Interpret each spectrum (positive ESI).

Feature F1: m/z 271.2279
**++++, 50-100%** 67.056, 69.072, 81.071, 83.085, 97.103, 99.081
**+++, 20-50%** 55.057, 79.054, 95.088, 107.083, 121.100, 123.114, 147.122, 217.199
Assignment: Peaks explained: 121.100 C9H13+, 99.081 C6H11O+, 97.103 C7H13+, 83.085 C6H11+, 81.071 C6H9+, 79.054 C6H7+. Composition C16H31O3+; not identified further. Retention time: 434 s.

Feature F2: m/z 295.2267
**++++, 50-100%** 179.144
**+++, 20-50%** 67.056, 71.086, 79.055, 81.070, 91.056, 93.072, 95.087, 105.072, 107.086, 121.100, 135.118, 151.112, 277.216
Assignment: Peaks explained: 179.144 C12H19O+, 95.087 C7H11+, 79.055 C6H7+. Ion C18H31O3+, likely [M+H]+ of C18H30O3; structure open. Retention time: 432 s.

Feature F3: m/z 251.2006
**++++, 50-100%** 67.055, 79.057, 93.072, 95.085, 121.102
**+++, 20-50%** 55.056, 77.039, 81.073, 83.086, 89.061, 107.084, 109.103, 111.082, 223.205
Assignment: Ion C16H27O2+, likely [M+H]+ of C16H26O2; structure open. Class: Naphthofurans. Retention time: 425 s.
Possible structures for C16H26O2 [M+H]+ (probability): Sclareolide, CC1(C)CCCC2(C)C1CCC1(C)OC(=O)CC12, p=48%; 1-oxacycloheptadec-13-yn-2-one, O=C1CCCCCCCCCCC#CCCCO1, p=4%; other, p=48%

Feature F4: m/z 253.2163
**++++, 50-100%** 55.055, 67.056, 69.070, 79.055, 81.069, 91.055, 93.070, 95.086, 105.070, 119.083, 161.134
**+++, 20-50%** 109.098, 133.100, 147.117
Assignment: Peaks explained: 95.086 C7H11+, 93.070 C7H9+, 91.055 C7H7+, 81.069 C6H9+, 79.055 C6H7+, 69.070 C5H9+. Composition C16H29O2+; not identified further. Retention time: 405 s.

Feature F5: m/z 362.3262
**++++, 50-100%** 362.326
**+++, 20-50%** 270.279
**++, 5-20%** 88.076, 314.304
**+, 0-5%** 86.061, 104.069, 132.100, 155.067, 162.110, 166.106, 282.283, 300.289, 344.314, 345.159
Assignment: Main product ions: 314.304 C19H40NO2+, 270.279 C17H36NO+. Composition C20H44NO4+; not identified further. Class: Organonitrogen compounds. Retention time: 399 s.
Possible structures for C20H43NO4 [M+H]+ (probability): 3-[2,3-dihydroxypropyl(tetradecyl)amino]propane-1,2-diol, CCCCCCCCCCCCCCN(CC(O)CO)CC(O)CO, p=23%; other, p=77%

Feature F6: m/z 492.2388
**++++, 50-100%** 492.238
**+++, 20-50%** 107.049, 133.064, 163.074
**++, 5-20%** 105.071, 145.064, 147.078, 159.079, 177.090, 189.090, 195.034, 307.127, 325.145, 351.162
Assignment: Ion C29H34NO6+, likely [M+NH4]+ of C29H30O6; structure open. Retention time: 434 s.

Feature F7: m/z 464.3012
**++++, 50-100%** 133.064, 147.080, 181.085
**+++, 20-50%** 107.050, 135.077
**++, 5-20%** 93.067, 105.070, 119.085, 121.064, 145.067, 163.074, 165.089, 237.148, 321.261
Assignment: Fragments: 181.085 C10H13O3+, 147.080 C10H11O+, 133.064 C9H9O+, 107.050 C7H7O+. Composition C26H42NO6+; not identified further. Retention time: 411 s.

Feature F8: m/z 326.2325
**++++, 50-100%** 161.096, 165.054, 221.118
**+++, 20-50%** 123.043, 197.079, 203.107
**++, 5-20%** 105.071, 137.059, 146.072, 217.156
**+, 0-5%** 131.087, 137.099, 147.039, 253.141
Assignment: Fragment formulas: 165.054 C9H9O3+, 161.096 C11H13O+, 137.059 C8H9O2+, 105.071 C8H9+. Ion C18H32NO4+, likely [M+NH4]+ of C18H28O4; structure open. Retention time: 398 s.

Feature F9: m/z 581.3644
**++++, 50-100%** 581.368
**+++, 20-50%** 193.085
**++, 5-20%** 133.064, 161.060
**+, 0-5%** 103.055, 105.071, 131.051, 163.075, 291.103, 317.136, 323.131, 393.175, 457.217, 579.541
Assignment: Ion C30H54NaO9+, likely [M+Na]+ of C30H54O9; structure open. This ion alone may not settle the call. Retention time: 430 s.

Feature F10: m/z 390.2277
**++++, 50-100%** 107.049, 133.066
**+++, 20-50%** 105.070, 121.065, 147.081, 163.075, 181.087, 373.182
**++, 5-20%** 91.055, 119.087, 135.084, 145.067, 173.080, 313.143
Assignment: Fragments: 163.075 C10H11O2+, 147.081 C10H11O+, 133.066 C9H9O+, 107.049 C7H7O+. Composition C22H32NO5+; not identified further. Retention time: 433 s.

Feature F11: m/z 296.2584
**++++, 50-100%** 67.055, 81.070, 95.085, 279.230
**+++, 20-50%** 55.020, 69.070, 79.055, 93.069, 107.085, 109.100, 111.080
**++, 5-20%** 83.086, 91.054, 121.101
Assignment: Main product ions: 279.230 C18H31O2+, 111.080 C7H11O+, 109.100 C8H13+, 95.085 C7H11+, 81.070 C6H9+, 67.055 C5H7+. Composition C18H34NO2+; not identified further. Retention time: 409 s.

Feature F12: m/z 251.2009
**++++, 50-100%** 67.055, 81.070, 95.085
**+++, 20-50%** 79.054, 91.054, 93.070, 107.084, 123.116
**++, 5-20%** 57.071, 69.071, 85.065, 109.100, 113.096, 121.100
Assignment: Fragments: 81.070 C6H9+, 67.055 C5H7+. Composition C16H27O2+; not identified further. Class: Fatty Acyls. Retention time: 403 s.

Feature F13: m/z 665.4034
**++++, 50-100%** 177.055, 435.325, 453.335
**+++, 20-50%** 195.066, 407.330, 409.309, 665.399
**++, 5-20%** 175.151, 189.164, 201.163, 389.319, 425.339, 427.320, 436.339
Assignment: Assigned ions: 453.335 C30H45O3+, 435.325 C30H43O2+, 177.055 C10H9O3+. Ion C40H57O8+, likely [M+H]+ of C40H56O8; structure open. Class: Prenol lipids. Retention time: 417 s.
Possible structures for C40H56O8 [M+H]+ (probability): 3-O-trans-Feruloyleuscaphic acid, COc1cc(C=CC(=O)OC2C(O)CC3(C)C(CCC4(C)C3CC=C3C5C(C(=O)O)(CCC(C)C5(C)O)CCC34C)C2(C)C)ccc1O, p=8%; COc1cc(C=CC(=O)OCC2(C)C(O)CCC3(C)C2CCC2(C)C3CC=C3C4C(C(=O)O)(CCC(C)C4(C)O)CCC32C)ccc1O, p=4%; other, p=88%

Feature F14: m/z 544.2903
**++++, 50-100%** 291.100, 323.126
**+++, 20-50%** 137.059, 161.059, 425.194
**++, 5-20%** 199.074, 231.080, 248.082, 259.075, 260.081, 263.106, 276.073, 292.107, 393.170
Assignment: Main product ions: 425.194 C25H29O6+, 323.126 C20H19O4+, 291.100 C19H15O3+, 199.074 C13H11O2+, 161.059 C10H9O2+, 137.059 C8H9O2+. Ion C30H42NO8+, likely [M+NH4]+ of C30H38O8; structure open. Class: 2-arylbenzofuran flavonoids. Retention time: 422 s.
Possible structures for C30H38O8 [M+NH4]+ (probability): COc1cc(C2Oc3c(OC)cc(C=CCOC(=O)CC(C)C)cc3C2COC(=O)CC(C)C)ccc1O, p=49%; other, p=51%

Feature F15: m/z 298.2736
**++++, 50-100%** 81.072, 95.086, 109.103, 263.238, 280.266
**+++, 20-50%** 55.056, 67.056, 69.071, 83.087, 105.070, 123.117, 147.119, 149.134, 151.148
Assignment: Fragments: 263.238 C18H31O+, 95.086 C7H11+. Composition C18H36NO2+; not identified further. Retention time: 398 s.

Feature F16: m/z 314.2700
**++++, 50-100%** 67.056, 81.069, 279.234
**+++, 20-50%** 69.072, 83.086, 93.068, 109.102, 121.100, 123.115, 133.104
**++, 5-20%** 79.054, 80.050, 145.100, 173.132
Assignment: Fragment formulas: 279.234 C18H31O2+, 121.100 C9H13+, 81.069 C6H9+. Composition C18H36NO3+; not identified further. Retention time: 432 s.

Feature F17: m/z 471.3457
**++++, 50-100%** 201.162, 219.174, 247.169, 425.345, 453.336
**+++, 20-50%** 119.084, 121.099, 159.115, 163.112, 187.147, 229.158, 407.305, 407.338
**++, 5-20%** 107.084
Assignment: Fragments: 453.336 C30H45O3+, 425.345 C29H45O2+, 247.169 C16H23O2+, 229.158 C16H21O+, 219.174 C15H23O+, 201.162 C15H21+. Composition C30H47O4+; not identified further. Class: Prenol lipids. Retention time: 402 s.

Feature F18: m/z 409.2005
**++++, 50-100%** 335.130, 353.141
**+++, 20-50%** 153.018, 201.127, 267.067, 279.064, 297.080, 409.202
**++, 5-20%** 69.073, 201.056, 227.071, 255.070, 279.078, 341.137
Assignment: Assigned ions: 353.141 C21H21O5+, 335.130 C21H19O4+, 267.067 C16H11O4+, 153.018 C7H5O4+. Ion C25H29O5+, likely [M+H]+ of C25H28O5; structure open. Retention time: 419 s.
Possible structures for C25H28O5 [M+H]+ (probability): Abyssinone V, CC(C)=CCc1cc(C2CC(=O)c3c(O)cc(O)cc3O2)cc(CC=C(C)C)c1O, p=36%; CC(C)=CCc1cc(C2CC(=O)c3c(O)cc(O)cc3O2)cc2c1OC(C)(C)CC2, p=5%; other, p=59%

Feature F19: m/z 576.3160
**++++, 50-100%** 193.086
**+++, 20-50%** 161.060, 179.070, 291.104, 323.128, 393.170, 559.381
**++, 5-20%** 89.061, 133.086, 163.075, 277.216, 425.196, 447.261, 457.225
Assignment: Fragment formulas: 193.086 C11H13O3+, 179.070 C10H11O3+, 161.060 C10H9O2+. Composition C31H46NO9+; not identified further. Retention time: 431 s.

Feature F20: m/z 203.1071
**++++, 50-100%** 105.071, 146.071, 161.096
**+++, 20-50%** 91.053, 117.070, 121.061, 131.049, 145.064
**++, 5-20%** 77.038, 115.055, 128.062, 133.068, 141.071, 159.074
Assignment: Peaks explained: 161.096 C11H13O+, 145.064 C10H9O+, 131.049 C9H7O+, 117.070 C9H9+, 105.071 C8H9+, 91.053 C7H7+. Composition C13H15O2+; not identified further. Retention time: 407 s.

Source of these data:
Source given for the study: unidentified soil organisms
MS platform: TripleTOF 5600
Study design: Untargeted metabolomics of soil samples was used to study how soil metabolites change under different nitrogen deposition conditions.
Method: positive mode, TripleTOF 5600
Material: soil
Title: Nitrogen deposition soil samples
Tags: untargeted soil metabolomics
